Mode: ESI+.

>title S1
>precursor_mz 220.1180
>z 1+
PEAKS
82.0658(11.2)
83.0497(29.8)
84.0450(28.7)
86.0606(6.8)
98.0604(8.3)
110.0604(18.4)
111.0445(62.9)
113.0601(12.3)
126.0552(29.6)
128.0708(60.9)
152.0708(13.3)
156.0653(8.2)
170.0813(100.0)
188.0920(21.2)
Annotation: Ion C9H18NO5+, likely [M+H]+ of C9H17NO5; structure open. Class: Organooxygen compounds. Confidence 0.99. RT = 1.7 min.
Peaks:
- 188.0920 = C8H14NO4+ (loss of CH4O)
- 170.0813 = C8H12NO3+ (loss of CH6O2)
- 156.0653 = C7H10NO3+ (loss of C2H8O2)
- 152.0708 = C8H10NO2+ (loss of CH8O3)
- 128.0708 = C6H10NO2+ (loss of C3H8O3)
- 126.0552 = C6H8NO2+ (loss of C3H10O3)
- 113.0601 = C6H9O2+
- 111.0445 = C6H7O2+
- 110.0604 = C6H8NO+
- 98.0604 = C5H8NO+
- 86.0606 = C4H8NO+
- 84.0450 = C4H6NO+
- 83.0497 = C5H7O+
- 82.0658 = C5H8N+

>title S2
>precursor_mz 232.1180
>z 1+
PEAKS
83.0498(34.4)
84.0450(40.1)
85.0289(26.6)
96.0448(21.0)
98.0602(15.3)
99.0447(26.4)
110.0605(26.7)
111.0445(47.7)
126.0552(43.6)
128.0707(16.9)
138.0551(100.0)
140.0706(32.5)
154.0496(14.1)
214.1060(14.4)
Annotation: The ion is C10H18NO5+. Confidence 1.00. RT = 1.7 min.
Peaks:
- 154.0496 = C7H8NO3+ (loss of C3H10O2)
- 140.0706 = C7H10NO2+ (loss of C3H8O3)
- 138.0551 = C7H8NO2+ (loss of C3H10O3)
- 128.0707 = C6H10NO2+
- 126.0552 = C6H8NO2+
- 111.0445 = C6H7O2+
- 110.0605 = C6H8NO+
- 99.0447 = C5H7O2+
- 98.0602 = C5H8NO+
- 96.0448 = C5H6NO+
- 85.0289 = C4H5O2+
- 84.0450 = C4H6NO+
- 83.0498 = C5H7O+

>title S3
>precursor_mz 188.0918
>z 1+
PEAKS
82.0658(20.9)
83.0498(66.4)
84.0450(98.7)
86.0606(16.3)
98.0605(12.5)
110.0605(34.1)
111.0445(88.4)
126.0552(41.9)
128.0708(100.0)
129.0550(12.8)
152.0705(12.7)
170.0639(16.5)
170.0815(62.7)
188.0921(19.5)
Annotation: The ion is C8H14NO4+. May be an in-source fragment. Confidence 1.00. RT = 1.7 min.
Peaks:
- 188.0921 = C8H14NO4+ (precursor)
- 170.0815 = C8H12NO3+ (loss of H2O)
- 152.0705 = C8H10NO2+ (loss of 2 H2O)
- 129.0550 = C6H9O3+ (loss of C2H5NO)
- 128.0708 = C6H10NO2+ (loss of C2H4O2)
- 126.0552 = C6H8NO2+ (loss of C2H6O2)
- 111.0445 = C6H7O2+ (loss of C2H7NO2)
- 110.0605 = C6H8NO+ (loss of C2H6O3)
- 98.0605 = C5H8NO+ (loss of C3H6O3)
- 86.0606 = C4H8NO+
- 84.0450 = C4H6NO+
- 83.0498 = C5H7O+
- 82.0658 = C5H8N+

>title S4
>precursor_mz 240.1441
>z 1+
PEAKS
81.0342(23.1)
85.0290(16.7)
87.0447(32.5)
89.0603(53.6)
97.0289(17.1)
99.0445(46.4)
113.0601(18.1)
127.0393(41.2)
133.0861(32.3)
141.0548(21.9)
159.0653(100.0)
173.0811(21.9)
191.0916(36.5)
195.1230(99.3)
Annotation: The ion is C9H22NO6+. Confidence 1.00. RT = 1.8 min.
Peaks:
- 195.1230 = C8H19O5+ (loss of CH3NO)
- 191.0916 = C8H15O5+ (loss of CH7NO)
- 173.0811 = C8H13O4+ (loss of CH9NO2)
- 159.0653 = C7H11O4+ (loss of C2H11NO2)
- 141.0548 = C7H9O3+ (loss of C2H13NO3)
- 127.0393 = C6H7O3+
- 113.0601 = C6H9O2+
- 99.0445 = C5H7O2+
- 97.0289 = C5H5O2+
- 89.0603 = C4H9O2+
- 87.0447 = C4H7O2+
- 85.0290 = C4H5O2+
- 81.0342 = C5H5O+

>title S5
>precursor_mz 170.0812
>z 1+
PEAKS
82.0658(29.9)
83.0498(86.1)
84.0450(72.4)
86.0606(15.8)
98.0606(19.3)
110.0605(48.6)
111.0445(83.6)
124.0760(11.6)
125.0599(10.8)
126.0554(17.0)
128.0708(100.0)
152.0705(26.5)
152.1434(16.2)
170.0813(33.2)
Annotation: The ion is C8H12NO3+. May be an in-source fragment. Confidence 1.00. RT = 1.8 min.
Peaks:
- 170.0813 = C8H12NO3+ (precursor)
- 152.0705 = C8H10NO2+ (loss of H2O)
- 128.0708 = C6H10NO2+ (loss of C2H2O)
- 126.0554 = C6H8NO2+ (loss of C2H4O)
- 125.0599 = C7H9O2+ (loss of CH3NO)
- 124.0760 = C7H10NO+ (loss of CH2O2)
- 111.0445 = C6H7O2+ (loss of C2H5NO)
- 110.0605 = C6H8NO+ (loss of C2H4O2)
- 98.0606 = C5H8NO+ (loss of C3H4O2)
- 86.0606 = C4H8NO+ (loss of C4H4O2)
- 84.0450 = C4H6NO+ (loss of C4H6O2)
- 83.0498 = C5H7O+ (loss of C3H5NO2)
- 82.0658 = C5H8N+ (loss of C3H4O3)

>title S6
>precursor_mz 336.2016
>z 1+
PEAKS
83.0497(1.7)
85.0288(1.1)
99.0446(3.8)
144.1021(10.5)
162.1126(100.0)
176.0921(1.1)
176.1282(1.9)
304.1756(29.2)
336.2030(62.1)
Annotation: Ion formula probably C15H30NO7+. Confidence 0.78. RT = 1.8 min.
Peaks:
- 336.2030 = C15H30NO7+ (precursor)
- 304.1756 = C14H26NO6+ (loss of CH4O)
- 162.1126 = C7H16NO3+
- 144.1021 = C7H14NO2+

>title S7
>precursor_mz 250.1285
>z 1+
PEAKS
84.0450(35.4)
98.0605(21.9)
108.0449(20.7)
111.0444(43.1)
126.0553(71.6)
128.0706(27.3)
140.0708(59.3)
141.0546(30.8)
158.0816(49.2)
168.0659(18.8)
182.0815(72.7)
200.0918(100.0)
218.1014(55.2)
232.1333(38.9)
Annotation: Ion C10H20NO6+, likely [M+H]+ of C10H19NO6; structure open. Class: Organooxygen compounds. Confidence 0.97. RT = 1.8 min.
Peaks:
- 200.0918 = C9H14NO4+ (loss of CH6O2)
- 182.0815 = C9H12NO3+ (loss of CH8O3)
- 168.0659 = C8H10NO3+ (loss of C2H10O3)
- 158.0816 = C7H12NO3+ (loss of C3H8O3)
- 141.0546 = C7H9O3+
- 140.0708 = C7H10NO2+
- 128.0706 = C6H10NO2+
- 126.0553 = C6H8NO2+
- 111.0444 = C6H7O2+
- 108.0449 = C6H6NO+
- 98.0605 = C5H8NO+
- 84.0450 = C4H6NO+

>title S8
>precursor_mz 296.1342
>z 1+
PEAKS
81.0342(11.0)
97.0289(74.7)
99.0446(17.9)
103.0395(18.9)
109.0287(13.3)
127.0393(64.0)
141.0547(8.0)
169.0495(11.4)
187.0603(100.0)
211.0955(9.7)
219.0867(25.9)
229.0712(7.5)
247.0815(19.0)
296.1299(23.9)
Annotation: Ion C11H22NO8+, likely [M+NH4]+ of C11H18O8; structure open. Confidence 0.97. RT = 1.8 min.
Peaks:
- 247.0815 = C10H15O7+ (loss of CH7NO)
- 229.0712 = C10H13O6+ (loss of CH9NO2)
- 219.0867 = C9H15O6+ (loss of C2H7NO2)
- 187.0603 = C8H11O5+
- 169.0495 = C8H9O4+
- 141.0547 = C7H9O3+
- 127.0393 = C6H7O3+
- 109.0287 = C6H5O2+
- 103.0395 = C4H7O3+
- 99.0446 = C5H7O2+
- 97.0289 = C5H5O2+
- 81.0342 = C5H5O+

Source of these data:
Source given for the study: environmental samples
Acquired on: Q Exactive
Material: seawater dissolved organic matter
Setting: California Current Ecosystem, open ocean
Extract: solid-phase extraction, PPL cartridge
Title: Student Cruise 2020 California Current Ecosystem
Keywords: DOM, Ocean, CCE
